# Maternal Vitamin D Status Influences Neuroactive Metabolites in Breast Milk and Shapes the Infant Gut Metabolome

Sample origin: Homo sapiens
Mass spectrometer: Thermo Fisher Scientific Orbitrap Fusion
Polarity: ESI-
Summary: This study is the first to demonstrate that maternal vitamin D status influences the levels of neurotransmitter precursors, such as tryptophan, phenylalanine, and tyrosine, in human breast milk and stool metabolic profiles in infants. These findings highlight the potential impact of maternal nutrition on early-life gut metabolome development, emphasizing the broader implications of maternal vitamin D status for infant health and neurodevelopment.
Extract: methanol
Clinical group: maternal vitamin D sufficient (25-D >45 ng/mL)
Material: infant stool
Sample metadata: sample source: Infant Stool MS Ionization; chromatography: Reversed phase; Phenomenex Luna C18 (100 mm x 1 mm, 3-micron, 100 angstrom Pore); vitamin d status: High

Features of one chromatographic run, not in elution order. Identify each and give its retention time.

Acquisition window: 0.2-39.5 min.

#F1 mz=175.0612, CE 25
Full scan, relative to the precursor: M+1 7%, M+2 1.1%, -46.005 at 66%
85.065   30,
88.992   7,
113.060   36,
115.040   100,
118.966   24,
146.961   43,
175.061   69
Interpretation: Ion formula C7H11O5-; adduct and structure open. (p = 1.00). RT 782 s.
Peaks:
  85.065: C5H9O- (loss of C2H2O4)
  113.060: C6H9O2- (loss of CH2O3)
  115.040: C5H7O3- (loss of C2H4O2)
  175.061: C7H11O5- precursor

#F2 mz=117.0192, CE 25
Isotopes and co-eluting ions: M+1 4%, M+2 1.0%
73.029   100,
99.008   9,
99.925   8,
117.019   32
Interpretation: C4H5O4-; most likely C4H6O4 as [M-H]-. No structure assigned. (p = 0.97). RT 291 s.
Ranked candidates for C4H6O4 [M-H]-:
  Succinic acid, O=C(O)CCC(=O)O, p=37%
  other, p=63%
Peaks:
  73.029: C3H5O2- (loss of CO2)
  99.008: C4H3O3- (loss of H2O)
  117.019: C4H5O4- precursor

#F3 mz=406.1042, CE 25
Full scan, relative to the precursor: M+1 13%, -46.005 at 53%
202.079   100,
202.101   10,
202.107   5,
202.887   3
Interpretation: Level 4: C16H19F3N3O4S-. RT 261 s.

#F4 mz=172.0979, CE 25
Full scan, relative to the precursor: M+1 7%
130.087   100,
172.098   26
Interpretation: C8H14NO3-; most likely C8H15NO3 as [M-H]-. No structure assigned. Likely class: Carboxylic acids and derivatives. (p = 1.00). RT 838 s.
Ranked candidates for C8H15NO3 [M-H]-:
  N-acetyl-l-leucine, CC(=O)NC(CC(C)C)C(=O)O, p=31%
  N-Acetyl-allo-isoleucine, CCC(C)C(NC(C)=O)C(=O)O, p=7%
  N-acetyl-d-norleucine, CCCCC(NC(C)=O)C(=O)O, p=4%
  other, p=58%
Peaks:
  130.087: C6H12NO2- (loss of C2H2O)
  172.098: C8H14NO3- precursor

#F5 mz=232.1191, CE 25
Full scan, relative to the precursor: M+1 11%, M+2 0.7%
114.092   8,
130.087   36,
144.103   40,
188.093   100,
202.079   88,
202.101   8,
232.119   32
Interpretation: C10H18NO5-; most likely C10H19NO5 as [M-H]-. No structure assigned. Likely class: Carboxylic acids and derivatives. (p = 0.99). RT 804 s.
Peaks:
  114.092: C6H12NO-
  130.087: C6H12NO2-
  144.103: C7H14NO2- (loss of C3H4O3)
  188.093: C8H14NO4- (loss of C2H4O)
  232.119: C10H18NO5- precursor

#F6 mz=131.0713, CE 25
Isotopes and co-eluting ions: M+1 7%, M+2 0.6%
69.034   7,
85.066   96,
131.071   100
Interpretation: Ion formula C6H11O3-; adduct and structure open. Likely class: Fatty Acyls. (p = 1.00). RT 834 s.
Peaks:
  69.034: C4H5O- (loss of C2H6O2)
  85.066: C5H9O- (loss of CH2O2)
  131.071: C6H11O3- precursor

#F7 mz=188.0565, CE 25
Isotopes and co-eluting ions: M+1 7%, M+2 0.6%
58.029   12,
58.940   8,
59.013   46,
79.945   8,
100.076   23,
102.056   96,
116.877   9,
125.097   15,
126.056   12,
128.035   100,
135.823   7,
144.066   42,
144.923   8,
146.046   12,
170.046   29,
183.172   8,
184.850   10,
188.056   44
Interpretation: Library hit: N-acetyl-dl-glutamic acid; C7H11NO5; [M-H]-; CC(O)=NC(CCC(=O)O)C(=O)O. Compound class: Organic acids and derivatives / Carboxylic acids and derivatives. RT 289 s.
Peaks:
  58.029: C2H4NO-
  59.013: C2H3O2- acetate or sugar cross-ring ion
  100.076: C5H10NO- (loss of C2O4)
  102.056: C4H8NO2- (loss of C3H2O3)
  126.056: C6H8NO2- (loss of CH2O3)
  128.035: C5H6NO3- (loss of C2H4O2)
  144.066: C6H10NO3- (loss of CO2)
  146.046: C5H8NO4- (loss of C2H2O)
  170.046: C7H8NO4- (loss of H2O)
  188.056: C7H10NO5- precursor

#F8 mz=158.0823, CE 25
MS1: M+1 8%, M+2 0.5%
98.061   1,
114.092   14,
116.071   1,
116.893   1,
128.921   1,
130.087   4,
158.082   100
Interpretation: C7H12NO3-; most likely C7H13NO3 as [M-H]-. No structure assigned. Likely class: Carboxylic acids and derivatives. (p = 0.99). RT 826 s.
Ranked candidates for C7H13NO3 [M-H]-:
  2-formamido-4-methylpentanoic acid, CC(C)CC(NC=O)C(=O)O, p=10%
  2-formamido-3-methylpentanoic acid, CCC(C)C(NC=O)C(=O)O, p=10%
  3-amino-5-methyl-2-oxohexanoic acid, CC(C)CC(N)C(=O)C(=O)O, p=9%
  2-[formyl(methyl)amino]pentanoic acid, CCCC(C(=O)O)N(C)C=O, p=5%
  other, p=66%
Peaks:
  98.061: C5H8NO- (loss of C2H4O2)
  114.092: C6H12NO- (loss of CO2)
  116.071: C5H10NO2- (loss of C2H2O)
  130.087: C6H12NO2- (loss of CO)
  158.082: C7H12NO3- precursor

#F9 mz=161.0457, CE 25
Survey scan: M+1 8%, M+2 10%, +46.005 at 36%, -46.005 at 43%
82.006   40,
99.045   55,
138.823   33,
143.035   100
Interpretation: Ion formula C6H9O5-; adduct and structure open. (p = 1.00). RT 221 s.
Peaks:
  82.006: C4H2O2-•
  99.045: C5H7O2- (loss of CH2O3)
  143.035: C6H7O4- (loss of H2O)

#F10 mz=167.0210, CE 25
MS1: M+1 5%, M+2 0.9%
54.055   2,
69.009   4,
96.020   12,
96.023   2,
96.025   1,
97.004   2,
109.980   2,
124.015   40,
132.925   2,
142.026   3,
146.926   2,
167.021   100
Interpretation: Level 2: Uric acid | C5H4N4O3 | [M-H]- | Oc1nc2c(O)nc(O)nc2[nH]1. Class: Organoheterocyclic compounds / Imidazopyrimidines. RT 224 s.
Peaks:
  69.009: C2HN2O- (loss of C3H2N2O2)
  96.020: C3H2N3O- (loss of C2HNO2)
  97.004: C3HN2O2- (loss of C2H2N2O)
  124.015: C4H2N3O2- (loss of HNCO)
  167.021: C5H3N4O3- precursor

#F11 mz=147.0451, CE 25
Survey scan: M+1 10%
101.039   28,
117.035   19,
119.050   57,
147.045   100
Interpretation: Ion formula C9H7O2-; adduct and structure open. (p = 0.99). RT 870 s.
Peaks:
  101.039: C8H5- (loss of CH2O2)
  117.035: C8H5O- (loss of CH2O)
  119.050: C8H7O- (loss of CO)
  147.045: C9H7O2- precursor

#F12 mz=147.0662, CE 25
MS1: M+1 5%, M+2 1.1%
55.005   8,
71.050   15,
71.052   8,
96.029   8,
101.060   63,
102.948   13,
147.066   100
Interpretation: Ion formula C6H11O4-; adduct and structure open. (p = 1.00). RT 396 s.
Peaks:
  71.050: C4H7O- (loss of C2H4O3)
  101.060: C5H9O2- (loss of CH2O2)
  147.066: C6H11O4- precursor

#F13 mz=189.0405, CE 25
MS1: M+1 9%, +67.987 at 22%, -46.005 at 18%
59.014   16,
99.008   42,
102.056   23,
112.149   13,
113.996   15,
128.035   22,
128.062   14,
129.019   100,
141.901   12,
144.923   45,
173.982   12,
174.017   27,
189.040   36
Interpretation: Ion formula C7H9O6-; adduct and structure open. (p = 0.99). RT 316 s.
Peaks:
  59.014: C2H3O2-
  99.008: C4H3O3- (loss of C3H6O3)
  113.996: C4H2O4-•
  129.019: C5H5O4- (loss of C2H4O2)
  174.017: C6H6O6-•
  189.040: C7H9O6- precursor

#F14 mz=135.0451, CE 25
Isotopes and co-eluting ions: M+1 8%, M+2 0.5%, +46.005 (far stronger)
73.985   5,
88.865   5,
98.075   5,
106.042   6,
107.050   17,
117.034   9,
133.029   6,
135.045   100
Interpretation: Ion formula C8H7O2-; adduct and structure open. (p = 1.00). RT 745 s.
Peaks:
  106.042: C7H6O-•
  107.050: C7H7O- (loss of CO)
  117.034: C8H5O- (loss of H2O)
  135.045: C8H7O2- precursor

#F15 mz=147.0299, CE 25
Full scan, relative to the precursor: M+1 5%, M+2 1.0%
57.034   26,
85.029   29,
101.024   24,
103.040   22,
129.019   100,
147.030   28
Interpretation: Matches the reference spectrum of 2-Hydroxyglutaric acid. Formula C5H8O5, ion [M-H]-, structure O=C(O)CCC(O)C(=O)O. The isomer 3-Hydroxyglutaric acid (O=C(O)CC(O)CC(=O)O) fits about as well. Belongs to Organic acids and derivatives / Hydroxy acids and derivatives. RT 229 s.
Peaks:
  57.034: C3H5O- (loss of C2H2O4)
  85.029: C4H5O2- (loss of CH2O3)
  101.024: C4H5O3- (loss of CH2O2)
  103.040: C4H7O3- (loss of CO2)
  129.019: C5H5O4- (loss of H2O)
  147.030: C5H7O5- precursor

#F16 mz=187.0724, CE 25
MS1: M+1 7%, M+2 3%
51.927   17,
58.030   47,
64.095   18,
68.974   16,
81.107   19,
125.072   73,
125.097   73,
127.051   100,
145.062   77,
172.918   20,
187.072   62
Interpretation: Ion formula C7H11N2O4-; adduct and structure open. Likely class: Carboxylic acids and derivatives. (p = 1.00). RT 217 s.
Peaks:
  58.030: C2H4NO-
  125.072: C6H9N2O- (loss of CH2O3)
  127.051: C5H7N2O2- (loss of C2H4O2)
  145.062: C5H9N2O3- (loss of C2H2O)
  187.072: C7H11N2O4- precursor

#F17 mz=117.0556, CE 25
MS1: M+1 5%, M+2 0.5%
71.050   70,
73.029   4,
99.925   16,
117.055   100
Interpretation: Ion formula C5H9O3-; adduct and structure open. (p = 0.99). RT 733 s.
Peaks:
  71.050: C4H7O- (loss of CH2O2)
  73.029: C3H5O2- (loss of C2H4O)
  117.055: C5H9O3- precursor

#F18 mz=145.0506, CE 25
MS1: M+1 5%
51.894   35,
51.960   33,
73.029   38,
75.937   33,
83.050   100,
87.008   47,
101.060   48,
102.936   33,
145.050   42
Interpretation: Ion formula C6H9O4-; adduct and structure open. (p = 0.98). RT 201 s.
Peaks:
  73.029: C3H5O2- (loss of C3H4O2)
  83.050: C5H7O- (loss of CH2O3)
  87.008: C3H3O3- (loss of C3H6O)
  101.060: C5H9O2- (loss of CO2)
  145.050: C6H9O4- precursor

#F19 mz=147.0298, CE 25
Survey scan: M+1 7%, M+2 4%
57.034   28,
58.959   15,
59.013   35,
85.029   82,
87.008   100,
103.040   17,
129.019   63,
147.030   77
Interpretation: Ion formula C5H7O5-; adduct and structure open. (p = 1.00). RT 323 s.
Peaks:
  57.034: C3H5O- (loss of C2H2O4)
  59.013: C2H3O2- (loss of C3H4O3)
  85.029: C4H5O2- (loss of CH2O3)
  87.008: C3H3O3- (loss of C2H4O2)
  103.040: C4H7O3- (loss of CO2)
  129.019: C5H5O4- (loss of H2O)
  147.030: C5H7O5- precursor

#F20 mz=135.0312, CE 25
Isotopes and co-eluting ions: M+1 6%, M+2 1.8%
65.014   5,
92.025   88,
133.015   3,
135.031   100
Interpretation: C5H3N4O-; most likely C5H4N4O as [M-H]-. No structure assigned. Likely class: Imidazopyrimidines. (p = 1.00). RT 233 s.
Ranked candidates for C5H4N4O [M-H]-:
  Hypoxanthine, Oc1ncnc2nc[nH]c12, p=26%
  Allopurinol, Oc1ncnc2n[nH]cc12, p=16%
  2-Hydroxypurine, O=c1ncc2[nH]cnc2[nH]1, p=5%
  other, p=53%
Peaks:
  65.014: C3HN2- (loss of C2H2N2O)
  92.025: C4H2N3- (loss of HNCO)
  135.031: C5H3N4O- precursor

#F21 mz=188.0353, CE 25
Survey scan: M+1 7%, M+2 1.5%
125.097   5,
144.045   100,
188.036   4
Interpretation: C10H6NO3-; most likely C10H7NO3 as [M-H]-. No structure assigned. (p = 0.97). RT 832 s.
Ranked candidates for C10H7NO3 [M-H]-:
  Kynurenic acid, O=C(O)c1cc(=O)c2ccccc2[nH]1, p=30%
  4-oxo-1H-quinoline-3-carboxylic acid, O=C(O)c1cnc2ccccc2c1O, p=4%
  other, p=66%
Peaks:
  144.045: C9H6NO- (loss of CO2)
  188.036: C10H6NO3- precursor

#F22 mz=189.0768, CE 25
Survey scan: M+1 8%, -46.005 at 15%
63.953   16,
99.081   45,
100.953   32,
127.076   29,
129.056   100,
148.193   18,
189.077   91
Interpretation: Ion formula C8H13O5-; adduct and structure open. (p = 1.00). RT 854 s.
Peaks:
  99.081: C6H11O- (loss of C2H2O4)
  127.076: C7H11O2- (loss of CH2O3)
  129.056: C6H9O3- (loss of C2H4O2)
  189.077: C8H13O5- precursor

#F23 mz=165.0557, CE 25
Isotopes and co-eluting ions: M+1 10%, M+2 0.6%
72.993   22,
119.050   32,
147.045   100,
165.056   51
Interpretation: Ion formula C9H9O3-; adduct and structure open. (p = 1.00). RT 869 s.
Peaks:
  72.993: C2HO3- (loss of C7H8)
  119.050: C8H7O- (loss of CH2O2)
  147.045: C9H7O2- (loss of H2O)
  165.056: C9H9O3- precursor

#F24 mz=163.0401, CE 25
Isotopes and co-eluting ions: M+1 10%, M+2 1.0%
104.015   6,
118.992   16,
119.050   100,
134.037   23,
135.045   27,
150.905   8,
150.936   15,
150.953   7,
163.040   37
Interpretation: C9H7O3-; most likely C9H8O3 as [M-H]-. No structure assigned. (p = 0.96). RT 745 s.
Peaks:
  119.050: C8H7O- (loss of CO2)
  134.037: C8H6O2-•
  135.045: C8H7O2- (loss of CO)
  163.040: C9H7O3- precursor

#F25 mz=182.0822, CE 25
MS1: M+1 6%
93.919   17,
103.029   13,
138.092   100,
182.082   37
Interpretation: C9H12NO3-; most likely C9H13NO3 as [M-H]-. No structure assigned. (p = 0.92). RT 820 s.
Peaks:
  138.092: C8H12NO- (loss of CO2)
  182.082: C9H12NO3- precursor

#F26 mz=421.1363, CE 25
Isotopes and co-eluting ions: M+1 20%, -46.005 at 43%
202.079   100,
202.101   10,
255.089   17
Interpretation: Ion formula C18H21N4O8-; adduct and structure open. Likely class: Pteridines and derivatives. (p = 0.93). RT 774 s.
